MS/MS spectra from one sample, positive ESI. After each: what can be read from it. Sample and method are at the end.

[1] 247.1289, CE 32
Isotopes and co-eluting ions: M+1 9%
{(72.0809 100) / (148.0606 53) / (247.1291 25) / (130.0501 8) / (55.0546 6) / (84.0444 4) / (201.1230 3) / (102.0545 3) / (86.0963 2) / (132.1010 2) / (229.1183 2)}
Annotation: C10H18N2O5, seen as [M+H]+. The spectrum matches Val-Glu, CC(C)C(N)C(=O)NC(CCC(=O)O)C(=O)O (MSI level 2). Class: Organic acids and derivatives > Carboxylic acids and derivatives. RT 4.4 min.
Annotated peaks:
- m/z 247.1291 C10H19N2O5+ (precursor)
- m/z 148.0606 C5H10NO4+ (*NC(CCC(=O)O)C(=O)O)
- m/z 130.0501 C5H8NO3+
- m/z 102.0545 C4H8NO2+
- m/z 84.0444 C4H6NO+
- m/z 72.0809 C4H10N+ valine immonium
- m/z 55.0546 C4H7+

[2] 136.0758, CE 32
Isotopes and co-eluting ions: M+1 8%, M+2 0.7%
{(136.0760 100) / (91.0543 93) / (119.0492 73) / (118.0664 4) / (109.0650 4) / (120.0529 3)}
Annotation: Composition C8H10NO+; not identified further. Confidence 1.00. RT 4.2 min.
Annotated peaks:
- m/z 136.0760 C8H10NO+ (precursor)
- m/z 119.0492 C8H7O+ loss of NH3
- m/z 109.0650 C7H9O+ loss of HCN
- m/z 91.0543 C7H7+ loss of CH3NO

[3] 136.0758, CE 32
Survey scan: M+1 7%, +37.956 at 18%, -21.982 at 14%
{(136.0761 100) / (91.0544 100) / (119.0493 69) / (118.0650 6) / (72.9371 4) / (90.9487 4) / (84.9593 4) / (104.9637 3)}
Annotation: Composition C8H10NO+; not identified further. Confidence 1.00. RT 4.2 min.
Annotated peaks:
- m/z 136.0761 C8H10NO+ (precursor)
- m/z 119.0493 C8H7O+ loss of NH3
- m/z 118.0650 C8H8N+ loss of H2O
- m/z 91.0544 C7H7+ loss of CH3NO

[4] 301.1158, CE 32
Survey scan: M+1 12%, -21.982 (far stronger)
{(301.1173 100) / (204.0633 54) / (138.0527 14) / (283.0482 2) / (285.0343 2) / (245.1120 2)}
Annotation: C14H18N2NaO4+; most likely C14H18N2O4 as [M+Na]+. No structure assigned. Class: Carboxylic acids and derivatives. Confidence 0.99. RT 4.1 min.
Structure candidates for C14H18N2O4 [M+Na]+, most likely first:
- tyrosyl-proline, NC(Cc1ccc(O)cc1)C(=O)N1CCCC1C(=O)O (0.11)
- prolyltyrosine, O=C(O)C(Cc1ccc(O)cc1)NC(=O)C1CCCN1 (0.08)
- none of these (0.81)
Annotated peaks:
- m/z 301.1173 C14H18N2NaO4+ (precursor)
- m/z 204.0633 C9H11NNaO3+ loss of C5H7NO
- m/z 138.0527 C5H9NNaO2+

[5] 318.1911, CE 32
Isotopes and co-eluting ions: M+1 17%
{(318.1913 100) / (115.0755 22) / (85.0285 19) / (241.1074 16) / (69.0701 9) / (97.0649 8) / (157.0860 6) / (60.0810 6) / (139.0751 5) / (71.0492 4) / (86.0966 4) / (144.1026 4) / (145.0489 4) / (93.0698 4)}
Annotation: CAR 8:1;O2, C15H27NO6, [M+H]+; acylcarnitine by its class-specific fragments. RT 4.1 min.
Annotated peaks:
- m/z 318.1913 C15H28NO6+ (precursor)
- m/z 241.1074 C12H17O5+ loss of C3H11NO
- m/z 157.0860 C8H13O3+
- m/z 145.0489 C6H9O4+
- m/z 144.1026 C7H14NO2+
- m/z 139.0751 C8H11O2+
- m/z 115.0755 C6H11O2+
- m/z 97.0649 C6H9O+
- m/z 93.0698 C7H9+
- m/z 86.0966 C5H12N+
- m/z 85.0285 C4H5O2+
- m/z 71.0492 C4H7O+
- m/z 69.0701 C5H9+
- m/z 60.0810 C3H10N+

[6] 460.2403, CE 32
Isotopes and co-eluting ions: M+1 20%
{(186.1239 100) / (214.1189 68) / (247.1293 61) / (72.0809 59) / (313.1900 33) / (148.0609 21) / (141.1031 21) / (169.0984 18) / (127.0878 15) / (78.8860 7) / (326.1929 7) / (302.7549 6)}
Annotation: C19H34N5O8+; most likely C19H33N5O8 as [M+H]+. No structure assigned. Class: Polypeptides. Confidence 1.00. RT 4.4 min.
Structure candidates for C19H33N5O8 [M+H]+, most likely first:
- CC(C)C(NC(=O)C(N)CC(N)=O)C(=O)NC(C(=O)NC(CCC(=O)O)C(=O)O)C(C)C (in silico) (0.19)
- none of these (0.81)
Annotated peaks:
- m/z 326.1929 C12H28N3O7+
- m/z 313.1900 C17H23N5O+•
- m/z 247.1293 C10H19N2O5+
- m/z 214.1189 C9H16N3O3+
- m/z 186.1239 C8H16N3O2+
- m/z 141.1031 C7H13N2O+
- m/z 72.0809 C4H10N+

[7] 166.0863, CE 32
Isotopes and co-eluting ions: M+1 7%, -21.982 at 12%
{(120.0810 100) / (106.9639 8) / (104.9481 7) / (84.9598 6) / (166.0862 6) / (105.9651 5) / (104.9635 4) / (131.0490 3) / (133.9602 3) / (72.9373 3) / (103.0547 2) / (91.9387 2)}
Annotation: C9H12NO2+; most likely C9H11NO2 as [M+H]+. No structure assigned. Confidence 1.00. RT 4.2 min.
Annotated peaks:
- m/z 166.0862 C9H12NO2+ (precursor)
- m/z 120.0810 C8H10N+ loss of CH2O2

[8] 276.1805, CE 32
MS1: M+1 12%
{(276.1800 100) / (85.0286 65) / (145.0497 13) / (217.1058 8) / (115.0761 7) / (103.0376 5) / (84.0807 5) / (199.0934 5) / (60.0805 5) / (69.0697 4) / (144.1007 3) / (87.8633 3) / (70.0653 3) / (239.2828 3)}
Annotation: Level 3: CAR 6:0;O | C13H25NO5 | [M+H]+. Only the carbons, unsaturation and extra oxygens of the chain are known. RT 4.3 min.
Annotated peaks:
- m/z 276.1800 C13H26NO5+ (precursor)
- m/z 145.0497 C6H9O4+
- m/z 115.0761 C6H11O2+
- m/z 85.0286 C4H5O2+
- m/z 84.0807 C5H10N+
- m/z 70.0653 C4H8N+
- m/z 69.0697 C5H9+
- m/z 60.0805 C3H10N+

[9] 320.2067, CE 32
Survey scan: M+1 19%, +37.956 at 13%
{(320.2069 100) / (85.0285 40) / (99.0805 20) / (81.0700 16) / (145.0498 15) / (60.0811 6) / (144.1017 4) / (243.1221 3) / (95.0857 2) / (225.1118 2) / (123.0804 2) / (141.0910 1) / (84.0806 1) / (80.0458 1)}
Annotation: acylcarnitine; CAR 8:0;O2; C15H29NO6; [M+H]+. RT 4.3 min.
Annotated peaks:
- m/z 320.2069 C15H30NO6+ (precursor)
- m/z 243.1221 C12H19O5+ loss of C3H11NO
- m/z 225.1118 C12H17O4+ loss of C3H13NO2
- m/z 145.0498 C6H9O4+
- m/z 144.1017 C7H14NO2+
- m/z 123.0804 C8H11O+
- m/z 99.0805 C6H11O+
- m/z 95.0857 C7H11+
- m/z 85.0285 C4H5O2+
- m/z 81.0700 C6H9+
- m/z 60.0811 C3H10N+

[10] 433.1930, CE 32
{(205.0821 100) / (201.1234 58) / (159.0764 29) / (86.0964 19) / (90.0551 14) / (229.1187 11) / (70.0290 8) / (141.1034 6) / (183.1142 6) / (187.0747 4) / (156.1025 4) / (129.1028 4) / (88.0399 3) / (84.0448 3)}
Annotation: C17H29N4O9+; most likely C17H28N4O9 as [M+H]+. No structure assigned. Class: Polypeptides. Confidence 1.00. RT 4.4 min.
Annotated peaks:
- m/z 229.1187 C10H17N2O4+
- m/z 205.0821 C7H13N2O5+
- m/z 201.1234 C9H17N2O3+
- m/z 159.0764 C6H11N2O3+
- m/z 90.0551 C3H8NO2+
- m/z 86.0964 C5H12N+
- m/z 70.0290 C3H4NO+

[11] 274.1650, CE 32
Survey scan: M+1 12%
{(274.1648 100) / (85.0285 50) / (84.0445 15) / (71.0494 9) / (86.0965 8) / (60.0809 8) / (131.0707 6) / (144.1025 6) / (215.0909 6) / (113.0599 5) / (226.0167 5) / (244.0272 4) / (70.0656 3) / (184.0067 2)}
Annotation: CAR 6:1;O, C13H23NO5, [M+H]+; acylcarnitine by its class-specific fragments. RT 4.2 min.
Annotated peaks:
- m/z 274.1648 C13H24NO5+ (precursor)
- m/z 215.0909 C10H15O5+ loss of C3H9N
- m/z 144.1025 C7H14NO2+
- m/z 131.0707 C6H11O3+
- m/z 113.0599 C6H9O2+
- m/z 86.0965 C5H12N+
- m/z 85.0285 C4H5O2+
- m/z 84.0445 C4H6NO+
- m/z 71.0494 C4H7O+
- m/z 70.0656 C4H8N+
- m/z 60.0809 C3H10N+

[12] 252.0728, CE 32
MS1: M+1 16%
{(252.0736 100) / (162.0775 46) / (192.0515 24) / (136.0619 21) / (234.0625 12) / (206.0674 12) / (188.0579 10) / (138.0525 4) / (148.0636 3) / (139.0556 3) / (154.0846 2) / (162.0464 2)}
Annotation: Composition C9H10N5O4+; not identified further. Class: Carboxylic acids and derivatives. Confidence 1.00. RT 4.5 min.
Annotated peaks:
- m/z 252.0736 C9H10N5O4+ (precursor)
- m/z 234.0625 C9H8N5O3+ loss of H2O
- m/z 206.0674 C8H8N5O2+ loss of CH2O2
- m/z 192.0515 C7H6N5O2+ loss of C2H4O2
- m/z 162.0775 C7H8N5+ loss of C2H2O4
- m/z 136.0619 C5H6N5+

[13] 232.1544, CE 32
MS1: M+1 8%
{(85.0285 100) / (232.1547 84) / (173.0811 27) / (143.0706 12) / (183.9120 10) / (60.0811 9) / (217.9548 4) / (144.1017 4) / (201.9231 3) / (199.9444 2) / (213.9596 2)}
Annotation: CAR 4:0, C11H22NO4, [M]+ (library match). The spectrum gives chain length, not branching or attachment site. Belongs to acylcarnitine. RT 4.1 min.
Annotated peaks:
- m/z 232.1547 C11H22NO4+ (precursor)
- m/z 173.0811 C8H13O4+ loss of C3H9N
- m/z 144.1017 C7H14NO2+ loss of C4H8O2
- m/z 85.0285 C4H5O2+
- m/z 60.0811 C3H10N+

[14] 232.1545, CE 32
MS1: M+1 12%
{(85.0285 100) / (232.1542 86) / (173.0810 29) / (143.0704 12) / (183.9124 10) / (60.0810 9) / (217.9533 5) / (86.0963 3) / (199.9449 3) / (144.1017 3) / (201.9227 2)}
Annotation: C11H22NO4, seen as [M]+: CAR 4:0. Belongs to acylcarnitine. RT 4.3 min.
Annotated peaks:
- m/z 232.1542 C11H22NO4+ (precursor)
- m/z 173.0810 C8H13O4+ loss of C3H9N
- m/z 144.1017 C7H14NO2+ loss of C4H8O2
- m/z 85.0285 C4H5O2+
- m/z 60.0810 C3H10N+

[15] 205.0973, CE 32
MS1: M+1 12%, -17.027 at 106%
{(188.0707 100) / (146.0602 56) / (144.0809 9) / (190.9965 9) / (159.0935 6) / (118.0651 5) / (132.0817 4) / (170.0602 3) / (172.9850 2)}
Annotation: [M+H]+, C11H12N2O2, NC(Cc1c[nH]c2ccccc12)C(=O)O, Tryptophan [level 2] The isomer O=C(O)CNCc1c[nH]c2ccccc12 fits about as well. Belongs to Organoheterocyclic compounds / Indoles and derivatives. RT 4.6 min.
Annotated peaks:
- m/z 188.0707 C11H10NO2+ loss of NH3
- m/z 170.0602 C11H8NO+ loss of H2O + NH3
- m/z 146.0602 C9H8NO+ loss of C2H5NO
- m/z 144.0809 C10H10N+ loss of CH3NO2
- m/z 132.0817 C9H10N+ loss of C2H3NO2
- m/z 118.0651 C8H8N+ loss of C3H5NO2

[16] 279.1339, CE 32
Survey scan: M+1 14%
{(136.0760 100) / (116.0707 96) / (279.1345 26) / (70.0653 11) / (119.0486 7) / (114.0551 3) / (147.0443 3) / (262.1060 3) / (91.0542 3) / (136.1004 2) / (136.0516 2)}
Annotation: Level 2: tyrosyl-proline | C14H18N2O4 | [M+H]+ | C(N)(Cc1ccc(O)cc1)C(=O)N1CCCC1C(=O)O. Class: Organic acids and derivatives > Carboxylic acids and derivatives. RT 4.2 min.
Annotated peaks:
- m/z 279.1345 C14H19N2O4+ (precursor)
- m/z 147.0443 C9H7O2+
- m/z 136.0760 C8H10NO+ tyrosine immonium
- m/z 119.0486 C8H7O+
- m/z 116.0707 C5H10NO2+ (*N1CCCC1C(=O)O)
- m/z 114.0551 C5H8NO2+ (*N1CCCC1C(=O)O)
- m/z 91.0542 C7H7+ benzyl/tropylium
- m/z 70.0653 C4H8N+ pyrrolinium (proline/pyrrolidine immonium)

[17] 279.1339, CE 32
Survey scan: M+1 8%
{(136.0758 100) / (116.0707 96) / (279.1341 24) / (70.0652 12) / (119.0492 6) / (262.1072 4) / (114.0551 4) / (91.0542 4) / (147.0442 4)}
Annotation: C14H18N2O4, seen as [M+H]+. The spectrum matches tyrosyl-proline, NC(Cc1ccc(O)cc1)C(=O)N1CCCC1C(=O)O (MSI level 2). (Organic acids and derivatives / Carboxylic acids and derivatives). RT 4.1 min.
Annotated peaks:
- m/z 279.1341 C14H19N2O4+ (precursor)
- m/z 262.1072 C14H16NO4+ loss of NH3
- m/z 147.0442 C9H7O2+
- m/z 136.0758 C8H10NO+ tyrosine immonium
- m/z 119.0492 C8H7O+
- m/z 116.0707 C5H10NO2+ (*N1CCCC1C(=O)O)
- m/z 114.0551 C5H8NO2+ (*N1CCCC1C(=O)O)
- m/z 91.0542 C7H7+ benzyl/tropylium
- m/z 70.0652 C4H8N+ pyrrolinium (proline/pyrrolidine immonium)

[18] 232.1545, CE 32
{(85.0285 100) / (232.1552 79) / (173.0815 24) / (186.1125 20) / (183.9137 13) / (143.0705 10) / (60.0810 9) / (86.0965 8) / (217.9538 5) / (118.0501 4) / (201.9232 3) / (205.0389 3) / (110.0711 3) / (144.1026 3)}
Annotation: Composition C11H22NO4+; not identified further. Confidence 1.00. RT 4.4 min.
Annotated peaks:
- m/z 232.1552 C11H22NO4+ (precursor)
- m/z 186.1125 C9H16NO3+ loss of C2H6O
- m/z 173.0815 C8H13O4+ loss of C3H9N
- m/z 143.0705 C7H11O3+ loss of C4H11NO
- m/z 86.0965 C5H12N+
- m/z 85.0285 C4H5O2+
- m/z 60.0810 C3H10N+

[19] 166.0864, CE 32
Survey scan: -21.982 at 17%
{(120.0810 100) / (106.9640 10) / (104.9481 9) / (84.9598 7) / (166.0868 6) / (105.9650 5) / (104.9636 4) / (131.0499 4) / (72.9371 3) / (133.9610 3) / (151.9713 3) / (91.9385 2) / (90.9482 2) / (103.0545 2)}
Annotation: C9H12NO2+; most likely C9H11NO2 as [M+H]+. No structure assigned. Confidence 1.00. RT 4.4 min.
Annotated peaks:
- m/z 166.0868 C9H12NO2+ (precursor)
- m/z 120.0810 C8H10N+ loss of CH2O2

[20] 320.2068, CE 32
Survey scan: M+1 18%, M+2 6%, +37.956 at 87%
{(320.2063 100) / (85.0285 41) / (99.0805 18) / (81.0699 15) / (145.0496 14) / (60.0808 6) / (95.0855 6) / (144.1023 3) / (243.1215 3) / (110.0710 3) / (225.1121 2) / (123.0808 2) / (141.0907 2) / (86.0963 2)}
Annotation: CAR 8:0;O2, C15H29NO6, [M+H]+; acylcarnitine by its class-specific fragments. RT 4.1 min.
Annotated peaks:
- m/z 320.2063 C15H30NO6+ (precursor)
- m/z 225.1121 C12H17O4+ loss of C3H13NO2
- m/z 145.0496 C6H9O4+
- m/z 144.1023 C7H14NO2+
- m/z 141.0907 C8H13O2+
- m/z 123.0808 C8H11O+
- m/z 99.0805 C6H11O+
- m/z 95.0855 C7H11+
- m/z 86.0963 C5H12N+
- m/z 85.0285 C4H5O2+
- m/z 81.0699 C6H9+
- m/z 60.0808 C3H10N+

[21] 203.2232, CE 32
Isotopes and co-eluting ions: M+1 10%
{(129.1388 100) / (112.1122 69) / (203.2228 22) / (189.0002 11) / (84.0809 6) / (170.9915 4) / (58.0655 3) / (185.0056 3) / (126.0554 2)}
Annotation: Neutral formula C10H26N4 ([M+H]+); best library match Spermine, SMILES NCCCNCCCCNCCCN. Compound class: Organic nitrogen compounds > Organonitrogen compounds. RT 4.3 min.
Annotated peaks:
- m/z 203.2228 C10H27N4+ (precursor)
- m/z 129.1388 C7H17N2+ (*CCCCNCCCN)
- m/z 84.0809 C5H10N+
- m/z 58.0655 C3H8N+

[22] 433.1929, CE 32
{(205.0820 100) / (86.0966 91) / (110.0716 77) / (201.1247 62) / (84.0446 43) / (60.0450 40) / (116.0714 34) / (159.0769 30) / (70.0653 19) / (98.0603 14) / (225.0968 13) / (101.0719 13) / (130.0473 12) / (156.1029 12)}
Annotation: C17H29N4O9+; most likely C17H28N4O9 as [M+H]+. No structure assigned. Class: Polypeptides. Confidence 0.92. RT 4.5 min.
Annotated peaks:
- m/z 225.0968 C8H17O7+
- m/z 205.0820 C7H13N2O5+
- m/z 159.0769 C6H11N2O3+
- m/z 156.1029 C8H14NO2+
- m/z 116.0714 C5H10NO2+
- m/z 110.0716 C5H8N3+
- m/z 101.0719 C4H9N2O+
- m/z 98.0603 C5H8NO+
- m/z 86.0966 C5H12N+
- m/z 84.0446 C4H6NO+
- m/z 70.0653 C4H8N+
- m/z 60.0450 C2H6NO+

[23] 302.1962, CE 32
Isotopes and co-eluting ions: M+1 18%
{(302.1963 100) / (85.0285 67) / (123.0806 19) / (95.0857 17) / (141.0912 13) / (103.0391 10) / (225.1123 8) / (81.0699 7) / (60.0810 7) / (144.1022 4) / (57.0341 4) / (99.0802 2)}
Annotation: Level 3: CAR 8:1;O | C15H27NO5 | [M+H]+. RT 4.4 min.
Annotated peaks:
- m/z 302.1963 C15H28NO5+ (precursor)
- m/z 225.1123 C12H17O4+ loss of C3H11NO
- m/z 144.1022 C7H14NO2+
- m/z 141.0912 C8H13O2+
- m/z 123.0806 C8H11O+
- m/z 103.0391 C4H7O3+
- m/z 95.0857 C7H11+
- m/z 85.0285 C4H5O2+
- m/z 81.0699 C6H9+
- m/z 60.0810 C3H10N+
- m/z 57.0341 C3H5O+

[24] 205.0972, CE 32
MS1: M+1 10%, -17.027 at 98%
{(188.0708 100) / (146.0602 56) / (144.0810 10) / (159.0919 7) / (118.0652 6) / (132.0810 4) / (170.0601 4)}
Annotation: Putatively Tryptophan (C11H12N2O2, [M+H]+): NC(Cc1c[nH]c2ccccc12)C(=O)O Ambiguous: O=C(O)CNCc1c[nH]c2ccccc12 fits too. Belongs to Organoheterocyclic compounds > Indoles and derivatives. RT 4.4 min.
Annotated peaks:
- m/z 188.0708 C11H10NO2+ loss of NH3
- m/z 170.0601 C11H8NO+ loss of H2O + NH3
- m/z 159.0919 C10H11N2+ loss of CH2O2
- m/z 146.0602 C9H8NO+ loss of C2H5NO
- m/z 144.0810 C10H10N+ loss of CH3NO2
- m/z 132.0810 C9H10N+ loss of C2H3NO2
- m/z 118.0652 C8H8N+ loss of C3H5NO2

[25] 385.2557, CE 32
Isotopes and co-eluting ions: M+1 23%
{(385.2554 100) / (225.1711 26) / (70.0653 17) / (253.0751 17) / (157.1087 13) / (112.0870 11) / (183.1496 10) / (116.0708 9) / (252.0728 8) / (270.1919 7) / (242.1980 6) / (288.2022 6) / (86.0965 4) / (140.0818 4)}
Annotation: C17H33N6O4+; most likely C17H32N6O4 as [M+H]+. No structure assigned. Class: Carboxylic acids and derivatives. Confidence 0.99. RT 4.5 min.
Structure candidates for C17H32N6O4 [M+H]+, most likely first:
- Arg-Ile-Pro, CCC(C)C(NC(=O)C(N)CCCN=C(N)N)C(=O)N1CCCC1C(=O)O (0.11)
- none of these (0.89)
Annotated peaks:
- m/z 385.2554 C17H33N6O4+ (precursor)
- m/z 288.2022 C12H26N5O3+ loss of C5H7NO
- m/z 270.1919 C12H24N5O2+
- m/z 242.1980 C11H24N5O+
- m/z 225.1711 C11H21N4O+
- m/z 183.1496 C10H19N2O+
- m/z 157.1087 C6H13N4O+
- m/z 140.0818 C6H10N3O+
- m/z 116.0708 C5H10NO2+
- m/z 112.0870 C5H10N3+
- m/z 86.0965 C5H12N+
- m/z 70.0653 C4H8N+

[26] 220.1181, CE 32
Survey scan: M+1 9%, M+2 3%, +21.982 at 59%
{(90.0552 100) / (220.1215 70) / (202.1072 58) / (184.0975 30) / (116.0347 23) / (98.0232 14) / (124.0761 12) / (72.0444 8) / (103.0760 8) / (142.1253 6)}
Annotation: [M+H]+, C9H17NO5, CC(C)(CO)C(O)C(=O)NCCC(=O)O, pantothenic acid [level 2]. Class: Organooxygen compounds. RT 4.2 min.
Annotated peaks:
- m/z 202.1072 C9H16NO4+ loss of H2O
- m/z 184.0975 C9H14NO3+ loss of 2 H2O
- m/z 124.0761 C7H10NO+ loss of C2H8O4
- m/z 116.0347 C4H6NO3+ (*C(=O)NCCC(=O)O)
- m/z 103.0760 C5H11O2+ (*C(O)C(C)(C)CO)
- m/z 98.0232 C4H4NO2+
- m/z 90.0552 C3H8NO2+
- m/z 72.0444 C3H6NO+

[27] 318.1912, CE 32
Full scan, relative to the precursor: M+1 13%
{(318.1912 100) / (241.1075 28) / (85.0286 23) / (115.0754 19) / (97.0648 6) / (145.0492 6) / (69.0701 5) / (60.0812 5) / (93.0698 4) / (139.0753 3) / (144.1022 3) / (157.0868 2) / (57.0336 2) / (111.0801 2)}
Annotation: Fragments are those of a acylcarnitine. Mass fits CAR 8:1;O2, C15H27NO6, as [M+H]+. RT 4.3 min.
Annotated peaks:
- m/z 318.1912 C15H28NO6+ (precursor)
- m/z 241.1075 C12H17O5+ loss of C3H11NO
- m/z 157.0868 C8H13O3+
- m/z 145.0492 C6H9O4+
- m/z 144.1022 C7H14NO2+
- m/z 139.0753 C8H11O2+
- m/z 115.0754 C6H11O2+
- m/z 111.0801 C7H11O+
- m/z 97.0648 C6H9O+
- m/z 93.0698 C7H9+
- m/z 85.0286 C4H5O2+
- m/z 69.0701 C5H9+
- m/z 60.0812 C3H10N+
- m/z 57.0336 C3H5O+

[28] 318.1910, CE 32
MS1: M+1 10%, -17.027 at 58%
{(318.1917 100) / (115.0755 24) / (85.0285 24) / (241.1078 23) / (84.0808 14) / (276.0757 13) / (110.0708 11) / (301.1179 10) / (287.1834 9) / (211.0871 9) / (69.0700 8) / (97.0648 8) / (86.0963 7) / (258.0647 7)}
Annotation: [M+H]+ of CAR 8:1;O2, C15H27NO6 (rule-based lipid annotation). RT 4.2 min.
Annotated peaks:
- m/z 318.1917 C15H28NO6+ (precursor)
- m/z 241.1078 C12H17O5+ loss of C3H11NO
- m/z 115.0755 C6H11O2+
- m/z 97.0648 C6H9O+
- m/z 86.0963 C5H12N+
- m/z 85.0285 C4H5O2+
- m/z 84.0808 C5H10N+
- m/z 69.0700 C5H9+

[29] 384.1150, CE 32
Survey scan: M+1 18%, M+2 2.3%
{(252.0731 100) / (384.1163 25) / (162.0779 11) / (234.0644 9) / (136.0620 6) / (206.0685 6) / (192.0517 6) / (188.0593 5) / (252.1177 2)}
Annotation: S-N6-succinyladenosine, C14H17N5O8, [M+H]+, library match (level 2). SMILES O=C(O)CC(Nc1ncnc2c1ncn2C1OC(CO)C(O)C1O)C(=O)O. Belongs to Purine nucleosides. RT 4.5 min.
Annotated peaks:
- m/z 384.1163 C14H18N5O8+ (precursor)
- m/z 252.0731 C9H10N5O4+ (*n1cnc2c(NC(CC(=O)O)C(=O)O)ncnc21)
- m/z 192.0517 C7H6N5O2+
- m/z 162.0779 C7H8N5+
- m/z 136.0620 C5H6N5+ protonated adenine

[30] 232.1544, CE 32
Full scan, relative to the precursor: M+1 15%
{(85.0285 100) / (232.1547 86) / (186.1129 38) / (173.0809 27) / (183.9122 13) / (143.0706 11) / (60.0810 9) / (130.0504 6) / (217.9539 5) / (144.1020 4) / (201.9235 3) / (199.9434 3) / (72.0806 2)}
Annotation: CAR 4:0, C11H21NO4, [M+H]+; acylcarnitine by its class-specific fragments. RT 4.2 min.
Annotated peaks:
- m/z 232.1547 C11H22NO4+ (precursor)
- m/z 186.1129 C9H16NO3+ loss of C2H6O
- m/z 173.0809 C8H13O4+ loss of C3H9N
- m/z 143.0706 C7H11O3+ loss of C4H11NO
- m/z 130.0504 C5H8NO3+
- m/z 85.0285 C4H5O2+
- m/z 60.0810 C3H10N+

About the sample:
Instrument: Thermo Q Exactive HF-X Orbitrap
Run type: pooled QC
This injection: material: Seminal plasma; chromatography: Reversed phase; Acquity UPLC HSS T3 C18 (100 x 2.1mm, 1.8um)
Title: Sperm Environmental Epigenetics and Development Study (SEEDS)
